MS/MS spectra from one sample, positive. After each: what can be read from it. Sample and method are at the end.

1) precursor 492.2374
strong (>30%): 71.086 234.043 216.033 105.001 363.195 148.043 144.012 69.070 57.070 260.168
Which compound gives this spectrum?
Likely formula C21H37N3O8S ([M+H]+, ion C21H38N3O8S+). Likely class: Carboxylic acids and derivatives. Observed at 261 s.
Peak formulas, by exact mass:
363.195 C16H31N2O5S+
260.168 C13H26NO2S+
234.043 C8H12NO5S+
216.033 C8H10NO4S+
148.043 C5H10NO2S+
144.012 C5H6NO2S+
105.001 C3H5O2S+
71.086 C5H11+
69.070 C5H9+
57.070 C4H9+
Possible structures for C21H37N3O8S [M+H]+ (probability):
13% CCCCC(CC)COC(=O)CCSCC(NC(=O)CCC(N)C(=O)O)C(=O)NCC(=O)O (in silico)
4% CCCCCCCCOC(=O)CCSCC(NC(=O)CCC(N)C(=O)O)C(=O)NCC(=O)O (in silico)
83% something else

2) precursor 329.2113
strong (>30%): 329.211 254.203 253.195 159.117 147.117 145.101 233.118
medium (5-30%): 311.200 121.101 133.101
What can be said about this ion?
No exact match. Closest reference: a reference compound, CC1(C(=O)O)CCCC2(C)C1CCC13CC(CCC21)C1(CO)OC31 ([M+H-H2O]+ 317.2111), shifted by +12.0000 (+C). Ion formula C21H29O3+. The scaffold is a hypothesis. Observed at 183 s.
Peak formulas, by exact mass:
329.211 C21H29O3+ precursor
311.200 C21H27O2+
254.203 C19H26+•
253.195 C19H25+
159.117 C12H15+
147.117 C11H15+
145.101 C11H13+
133.101 C10H13+
121.101 C9H13+

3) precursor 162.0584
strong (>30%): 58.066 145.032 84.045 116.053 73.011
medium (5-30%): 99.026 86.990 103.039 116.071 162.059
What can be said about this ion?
Likely formula C6H11NO2S ([M+H]+, ion C6H12NO2S+). Likely class: Carboxylic acids and derivatives. Observed at 23 s.
Peak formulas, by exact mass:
162.059 C6H12NO2S+ precursor
145.032 C6H9O2S+
116.071 C5H10NO2+
116.053 C5H10NS+
99.026 C5H7S+
86.990 C3H3OS+
84.045 C4H6NO+
73.011 C3H5S+
58.066 C3H8N+
Possible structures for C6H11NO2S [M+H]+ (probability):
13% CC1(C)NC(C(=O)O)CS1
12% 2-ethyl-1,3-thiazolidine-4-carboxylic acid, CCC1NC(C(=O)O)CS1
75% something else

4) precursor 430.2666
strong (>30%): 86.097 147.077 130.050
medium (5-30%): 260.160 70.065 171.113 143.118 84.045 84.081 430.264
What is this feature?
Likely formula C19H35N5O6 ([M+H]+, ion C19H36N5O6+). Observed at 137 s.
Peak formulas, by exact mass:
430.264 C19H36N5O6+ precursor
260.160 C11H22N3O4+
171.113 C8H15N2O2+
147.077 C5H11N2O3+
143.118 C7H15N2O+
130.050 C5H8NO3+
86.097 C5H12N+
84.081 C5H10N+
84.045 C4H6NO+
70.065 C4H8N+

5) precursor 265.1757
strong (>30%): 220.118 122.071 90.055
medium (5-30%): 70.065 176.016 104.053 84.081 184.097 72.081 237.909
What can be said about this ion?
Likely formula C11H21NO5 ([M+NH4]+, ion C11H25N2O5+). Likely class: Carboxylic acids and derivatives. Observed at 33 s.
Peak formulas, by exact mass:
220.118 C9H18NO5+
184.097 C9H14NO3+
90.055 C3H8NO2+
84.081 C5H10N+
72.081 C4H10N+
70.065 C4H8N+

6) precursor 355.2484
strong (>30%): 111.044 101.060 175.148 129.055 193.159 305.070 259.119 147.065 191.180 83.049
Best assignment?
The ion is C20H35O5+. Observed at 241 s.
Peak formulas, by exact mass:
193.159 C13H21O+
191.180 C14H23+
175.148 C13H19+
147.065 C6H11O4+
129.055 C6H9O3+
111.044 C6H7O2+
101.060 C5H9O2+
83.049 C5H7O+
Possible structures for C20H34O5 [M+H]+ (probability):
10% CCCCCCC=CC1C(O)CC(O)C1CC(=O)CCCCC(=O)O
9% CCCCCC(O)C=CC1CCC(O)C1CC(=O)CCCCC(=O)O (in silico)
8% 6-beta-Prostaglandin I1, CCCCCC(O)C=CC1C(O)CC2OC(CCCCC(=O)O)CC21
73% something else

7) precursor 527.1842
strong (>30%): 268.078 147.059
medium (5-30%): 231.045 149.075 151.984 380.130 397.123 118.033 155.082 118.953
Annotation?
Likely formula C19H34N4O9S2 ([M+H]+, ion C19H35N4O9S2+). Likely class: Carboxylic acids and derivatives. Observed at 70 s.
Peak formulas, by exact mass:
380.130 C14H26N3O5S2+
155.082 C7H11N2O2+
151.984 C3H6NO2S2+
149.075 C5H13N2OS+
147.059 C5H11N2OS+
118.033 C4H8NOS+
Possible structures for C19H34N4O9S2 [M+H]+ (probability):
21% CC(C)(CO)C(O)C(=O)NCCC(=O)NCCSSCC(NC(=O)CCC(N)C(=O)O)C(=O)O (in silico)
79% something else

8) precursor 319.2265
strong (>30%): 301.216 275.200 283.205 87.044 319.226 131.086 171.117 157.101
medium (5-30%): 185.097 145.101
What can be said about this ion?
[M+H-H2O]+, C20H32O4, CCCCCC(O)C=CC1=C(CCCCCCC(=O)O)C(=O)CC1, PGB1 [level 2]. Belongs to Lipids and lipid-like molecules / Fatty Acyls. Observed at 264 s.
Peak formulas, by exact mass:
319.226 C20H31O3+ precursor
301.216 C20H29O2+
275.200 C18H27O2+
171.117 C13H15+
157.101 C12H13+
145.101 C11H13+
131.086 C10H11+
87.044 C4H7O2+ (*CCCC(=O)O)

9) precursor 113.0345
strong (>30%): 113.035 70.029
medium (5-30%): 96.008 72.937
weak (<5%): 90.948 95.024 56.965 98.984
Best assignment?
Neutral formula C4H4N2O2 ([M+H]+); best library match Uracil, SMILES O=c1cc[nH]c(=O)[nH]1. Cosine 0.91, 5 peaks. Observed at 22 s.
Peak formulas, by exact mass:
113.035 C4H5N2O2+ precursor
96.008 C4H2NO2+
95.024 C4H3N2O+
70.029 C3H4NO+

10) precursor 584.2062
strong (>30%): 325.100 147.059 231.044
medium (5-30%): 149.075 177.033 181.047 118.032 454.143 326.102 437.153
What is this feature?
Likely formula C21H37N5O10S2 ([M+H]+, ion C21H38N5O10S2+). Likely class: Carboxylic acids and derivatives. Observed at 73 s.
Peak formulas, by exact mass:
454.143 C15H28N5O7S2+
181.047 C5H13N2OS2+
149.075 C5H13N2OS+
147.059 C5H11N2OS+
118.032 C4H8NOS+
Possible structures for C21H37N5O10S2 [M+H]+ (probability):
20% CC(C)(CO)C(O)C(=O)NCCC(=O)NCCSSCC(NC(=O)CCC(N)C(=O)O)C(=O)NCC(=O)O (in silico)
80% something else

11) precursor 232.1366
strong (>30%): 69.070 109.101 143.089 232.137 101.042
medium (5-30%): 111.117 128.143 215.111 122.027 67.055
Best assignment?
Likely formula C11H21NO2S ([M+H]+, ion C11H22NO2S+). Likely class: Carboxylic acids and derivatives. Observed at 218 s.
Peak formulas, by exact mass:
232.137 C11H22NO2S+ precursor
215.111 C11H19O2S+
143.089 C8H15S+
128.143 C8H18N+
122.027 C3H8NO2S+
111.117 C8H15+
109.101 C8H13+
101.042 C5H9S+
69.070 C5H9+
67.055 C5H7+
Possible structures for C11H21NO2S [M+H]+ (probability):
29% 2-heptan-3-yl-1,3-thiazolidine-4-carboxylic acid, CCCCC(CC)C1NC(C(=O)O)CS1
18% 2-heptyl-1,3-thiazolidine-4-carboxylic acid, CCCCCCCC1NC(C(=O)O)CS1
3% CCCCCC(C)C1NC(C(=O)O)CS1 (in silico)
50% something else

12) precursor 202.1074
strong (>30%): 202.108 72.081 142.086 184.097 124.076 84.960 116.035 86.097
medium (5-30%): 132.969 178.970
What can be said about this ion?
The ion is C9H16NO4+. Observed at 33 s.
Peak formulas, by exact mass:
202.108 C9H16NO4+ precursor
184.097 C9H14NO3+
142.086 C7H12NO2+
124.076 C7H10NO+
116.035 C4H6NO3+
86.097 C5H12N+
72.081 C4H10N+

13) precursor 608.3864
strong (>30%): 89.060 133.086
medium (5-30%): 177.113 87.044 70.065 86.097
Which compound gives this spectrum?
The ion is C26H58NO14+. Likely class: Organooxygen compounds. Observed at 183 s.
Peak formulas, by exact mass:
177.113 C8H17O4+
133.086 C6H13O3+
89.060 C4H9O2+
87.044 C4H7O2+

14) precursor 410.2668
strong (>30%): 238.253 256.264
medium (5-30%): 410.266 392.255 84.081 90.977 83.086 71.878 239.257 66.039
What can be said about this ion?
Lipid LPE O-14:1 (C19H40NO6P, [M+H]+); chains and positions are not fixed. Observed at 346 s.
Peak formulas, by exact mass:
410.266 C19H41NO6P+ precursor
256.264 C16H34NO+
238.253 C16H32N+
84.081 C5H10N+
83.086 C6H11+
